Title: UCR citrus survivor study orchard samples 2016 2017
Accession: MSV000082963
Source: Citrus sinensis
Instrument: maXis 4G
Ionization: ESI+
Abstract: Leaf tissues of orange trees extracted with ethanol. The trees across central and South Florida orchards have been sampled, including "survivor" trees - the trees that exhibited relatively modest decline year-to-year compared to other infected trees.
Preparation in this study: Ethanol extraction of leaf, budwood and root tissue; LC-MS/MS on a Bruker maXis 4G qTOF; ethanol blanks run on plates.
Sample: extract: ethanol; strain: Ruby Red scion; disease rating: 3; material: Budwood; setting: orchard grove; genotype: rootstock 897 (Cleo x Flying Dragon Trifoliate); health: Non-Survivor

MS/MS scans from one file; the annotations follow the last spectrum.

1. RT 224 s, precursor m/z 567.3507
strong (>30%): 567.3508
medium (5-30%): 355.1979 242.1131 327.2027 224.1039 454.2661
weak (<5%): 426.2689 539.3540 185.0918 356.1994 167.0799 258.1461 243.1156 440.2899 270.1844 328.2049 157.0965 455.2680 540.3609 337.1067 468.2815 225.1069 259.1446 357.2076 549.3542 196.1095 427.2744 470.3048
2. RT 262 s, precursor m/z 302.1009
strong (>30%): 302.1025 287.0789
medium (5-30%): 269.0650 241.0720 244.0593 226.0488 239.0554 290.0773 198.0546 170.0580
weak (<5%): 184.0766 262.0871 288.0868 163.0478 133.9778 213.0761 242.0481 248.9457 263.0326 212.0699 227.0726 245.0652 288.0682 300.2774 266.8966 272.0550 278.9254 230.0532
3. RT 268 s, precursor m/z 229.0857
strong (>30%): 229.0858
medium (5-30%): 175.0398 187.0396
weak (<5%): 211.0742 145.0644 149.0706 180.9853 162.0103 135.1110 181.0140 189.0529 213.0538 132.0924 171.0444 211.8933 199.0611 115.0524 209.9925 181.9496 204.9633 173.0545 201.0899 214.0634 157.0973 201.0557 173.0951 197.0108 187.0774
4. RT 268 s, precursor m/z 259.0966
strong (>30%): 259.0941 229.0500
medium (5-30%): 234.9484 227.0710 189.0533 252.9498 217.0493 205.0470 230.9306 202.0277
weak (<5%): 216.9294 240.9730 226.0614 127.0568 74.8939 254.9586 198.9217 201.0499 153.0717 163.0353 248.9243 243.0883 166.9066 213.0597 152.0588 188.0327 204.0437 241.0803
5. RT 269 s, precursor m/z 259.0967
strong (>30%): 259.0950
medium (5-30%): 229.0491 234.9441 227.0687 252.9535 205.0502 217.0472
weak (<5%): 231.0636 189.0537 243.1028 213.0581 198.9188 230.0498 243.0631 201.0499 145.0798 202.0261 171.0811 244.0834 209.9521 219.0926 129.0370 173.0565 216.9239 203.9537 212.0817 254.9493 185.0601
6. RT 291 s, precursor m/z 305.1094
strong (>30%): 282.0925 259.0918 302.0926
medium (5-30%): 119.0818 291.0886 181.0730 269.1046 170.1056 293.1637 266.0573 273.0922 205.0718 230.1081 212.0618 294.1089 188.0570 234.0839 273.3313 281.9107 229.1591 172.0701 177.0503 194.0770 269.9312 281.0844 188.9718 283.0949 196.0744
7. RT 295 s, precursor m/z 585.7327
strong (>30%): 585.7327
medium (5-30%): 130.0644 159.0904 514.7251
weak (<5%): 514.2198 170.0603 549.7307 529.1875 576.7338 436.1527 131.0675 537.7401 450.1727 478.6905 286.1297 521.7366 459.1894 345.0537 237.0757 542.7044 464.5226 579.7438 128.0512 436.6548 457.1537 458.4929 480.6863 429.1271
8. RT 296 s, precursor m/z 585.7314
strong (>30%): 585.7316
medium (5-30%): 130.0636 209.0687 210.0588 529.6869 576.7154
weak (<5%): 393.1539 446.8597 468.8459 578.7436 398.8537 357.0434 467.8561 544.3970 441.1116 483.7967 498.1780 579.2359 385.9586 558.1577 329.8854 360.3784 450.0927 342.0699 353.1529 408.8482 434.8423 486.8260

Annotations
1 (567.3507): Likely formula C27H46N6O7 ([M+H]+, ion C27H47N6O7+). Class: Carboxylic acids and derivatives.
Assigned peaks: 157.0965 C7H13N2O2+; 167.0799 C8H11N2O2+; 185.0918 C8H13N2O3+; 242.1131 C10H16N3O4+; 259.1446 C15H19N2O2+; 270.1844 C18H24NO+; 355.1979 C16H27N4O5+; 426.2689 C20H36N5O5+ (loss of C7H11NO2); 440.2899 C26H38N3O3+ (loss of CH9N3O4); 468.2815 C22H38N5O6+ (loss of C5H9NO); 539.3540 C26H47N6O6+ (loss of CO); 567.3508 precursor
Chance of each structure for C27H46N6O7 [M+H]+: Cyclo(glycylleucylvalylleucylprolylseryl), CC(C)CC1N=C(O)C(C(C)C)N=C(O)C(CC(C)C)N=C(O)CN=C(O)C(CO)N=C(O)C2CCCN2C1=O: 9%; CCC(C)C1NC(=O)CNC(=O)C(CO)NC(=O)C2CCCN2C(=O)C(C(C)CC)NC(=O)C(C(C)C)NC1=O (in silico): 6%; none of these: 85%
2 (302.1009): Likely formula C16H15NO5 ([M+H]+, ion C16H16NO5+). Confidence 0.94.
Assigned peaks: 170.0580 C11H8NO+ (loss of C5H8O4); 184.0766 C12H10NO+ (loss of C4H6O4); 198.0546 C12H8NO2+ (loss of C4H8O3); 212.0699 C13H10NO2+ (loss of C3H6O3); 213.0761 C10H13O5+ (loss of C6H3N); 226.0488 C13H8NO3+ (loss of C3H8O2); 244.0593 C13H10NO4+ (loss of C3H6O); 272.0550 C14H10NO5+ (loss of C2H6); 288.0868 C15H14NO5+ (loss of CH2); 302.1025 precursor
Chance of each structure for C16H15NO5 [M+H]+: Citpressine I, COc1cc(O)c2c(=O)c3ccc(O)c(OC)c3n(C)c2c1: 15%; grandisine I, COc1cc(O)c2c(=O)c3ccc(OC)c(O)c3n(C)c2c1: 5%; none of these: 80%
3 (229.0857): Composition C14H13O3+; not identified further.
Assigned peaks: 115.0524 C9H7+ (loss of C5H6O3); 145.0644 C10H9O+ (loss of C4H4O2); 171.0444 C11H7O2+ (loss of C3H6O); 173.0951 C12H13O+ (loss of C2O2); 175.0398 C10H7O3+ (loss of C4H6); 187.0396 C11H7O3+ (loss of C3H6); 189.0529 C11H9O3+ (loss of C3H4); 201.0557 C12H9O3+ (loss of C2H4); 201.0899 C13H13O2+ (loss of CO); 211.0742 C14H11O2+ (loss of H2O); 213.0538 C13H9O3+ (loss of CH4); 229.0858 precursor
Chance of each structure for C14H12O3 [M+H]+: Seselin, CC1(C)C=Cc2c(ccc3ccc(=O)oc23)O1: 10%; 2,2-dimethylpyrano[2,3-b]chromen-5-one, CC1(C)C=Cc2c(oc3ccccc3c2=O)O1: 5%; 2-prop-1-en-2-yl-2,3-dihydrofuro[2,3-g]chromen-6-one, C=C(C)C1Cc2cc3oc(=O)ccc3cc2O1: 4%; none of these: 81%
4 (259.0966): Composition C15H15O4+; not identified further. Class: Coumarins and derivatives. Confidence 1.00.
Assigned peaks: 189.0533 C11H9O3+ (loss of C4H6O); 205.0470 C11H9O4+ (loss of C4H6); 217.0493 C12H9O4+ (loss of C3H6); 227.0710 C14H11O3+ (loss of CH4O); 229.0500 C13H9O4+ (loss of C2H6); 259.0941 precursor
Chance of each structure for C15H14O4 [M+H]+: 5-Methoxyseselin, COc1cc2c(c3oc(=O)ccc13)C=CC(C)(C)O2: 10%; 4-methoxy-8,8-dimethylpyrano[2,3-f]chromen-2-one, COc1cc(=O)oc2c3c(ccc12)OC(C)(C)C=C3: 10%; Alloxanthoxyletin, COc1cc2oc(=O)ccc2c2c1C=CC(C)(C)O2: 8%; Xanthoxyletin, COc1c2c(cc3oc(=O)ccc13)OC(C)(C)C=C2: 7%; 9-methoxy-3,5,6-trimethylfuro[3,2-g]chromen-7-one, COc1c2occ(C)c2cc2c(C)c(C)c(=O)oc12: 4%; none of these: 61%
5 (259.0967): Composition C15H15O4+; not identified further.
Assigned peaks: 171.0811 C12H11O+ (loss of C3H4O3); 185.0601 C12H9O2+ (loss of C3H6O2); 189.0537 C11H9O3+ (loss of C4H6O); 205.0502 C11H9O4+ (loss of C4H6); 217.0472 C12H9O4+ (loss of C3H6); 227.0687 C14H11O3+ (loss of CH4O); 229.0491 C13H9O4+ (loss of C2H6); 231.0636 C13H11O4+ (loss of C2H4); 243.0631 C14H11O4+ (loss of CH4); 259.0950 precursor
Chance of each structure for C15H14O4 [M+H]+: 5-Methoxyseselin, COc1cc2c(c3oc(=O)ccc13)C=CC(C)(C)O2: 10%; Xanthoxyletin, COc1c2c(cc3oc(=O)ccc13)OC(C)(C)C=C2: 7%; Alloxanthoxyletin, COc1cc2oc(=O)ccc2c2c1C=CC(C)(C)O2: 7%; none of these: 76%
6 (305.1094): No confident match or formula.
7 (585.7327): Unassigned.
8 (585.7314): Unknown.
